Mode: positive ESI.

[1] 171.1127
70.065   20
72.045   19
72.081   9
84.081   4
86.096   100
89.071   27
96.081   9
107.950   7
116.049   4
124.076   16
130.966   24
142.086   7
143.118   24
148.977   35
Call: The ion is C8H15N2O2+. Elutes at 0.6 min.
Peak assignments: m/z 70.065 C4H8N+; m/z 72.045 C3H6NO+ loss of C5H9NO; m/z 72.081 C4H10N+ loss of C4H5NO2; m/z 84.081 C5H10N+ loss of C3H5NO2; m/z 86.096 C5H12N+ loss of C3H3NO2; m/z 89.071 C3H9N2O+ loss of C5H6O; m/z 96.081 C6H10N+ loss of C2H5NO2; m/z 124.076 C7H10NO+ loss of CH5NO; m/z 142.086 C7H12NO2+ loss of CH3N; m/z 143.118 C7H15N2O+ loss of CO

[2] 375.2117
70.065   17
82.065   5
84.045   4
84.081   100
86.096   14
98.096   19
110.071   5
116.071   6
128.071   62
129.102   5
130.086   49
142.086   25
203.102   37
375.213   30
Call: Formula C17H30N2O7 ([M+H]+), rings plus double bonds: 4. No structure assigned. Elutes at 0.7 min.
Peak assignments: m/z 70.065 C4H8N+; m/z 82.065 C5H8N+; m/z 84.045 C4H6NO+; m/z 84.081 C5H10N+; m/z 86.096 C5H12N+; m/z 98.096 C6H12N+; m/z 116.071 C5H10NO2+; m/z 128.071 C6H10NO2+; m/z 129.102 C6H13N2O+; m/z 130.086 C6H12NO2+; m/z 142.086 C7H12NO2+; m/z 203.102 C8H15N2O4+; m/z 375.213 precursor

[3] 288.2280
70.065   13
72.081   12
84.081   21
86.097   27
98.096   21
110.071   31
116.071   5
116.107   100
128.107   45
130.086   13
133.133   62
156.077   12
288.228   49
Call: The ion is C14H30N3O3+. Likely class: Carboxylic acids and derivatives. Elutes at 0.7 min.
Peak assignments: m/z 70.065 C4H8N+; m/z 72.081 C4H10N+; m/z 84.081 C5H10N+; m/z 86.097 C5H12N+; m/z 98.096 C6H12N+; m/z 110.071 C5H8N3+; m/z 116.071 C5H10NO2+; m/z 116.107 C6H14NO+; m/z 128.107 C7H14NO+; m/z 130.086 C6H12NO2+; m/z 133.133 C6H17N2O+; m/z 156.077 C6H10N3O2+; m/z 288.228 precursor

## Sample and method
Organism: Mus musculus
Acquired on: Q Exactive
Study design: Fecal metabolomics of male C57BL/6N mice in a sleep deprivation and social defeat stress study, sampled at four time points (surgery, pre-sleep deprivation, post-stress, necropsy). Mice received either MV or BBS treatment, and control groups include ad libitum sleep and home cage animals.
Latitude and longitude as deposited: 42.06 N, 87.67 W
Method: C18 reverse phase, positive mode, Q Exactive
Sleep: ad libitum
Material: stool
Strain: C57BL/6N
Time: post stress
Treatment: MV
Extract: methanol-water (1:1)
Dataset: ONR Primary - Stool
MassIVE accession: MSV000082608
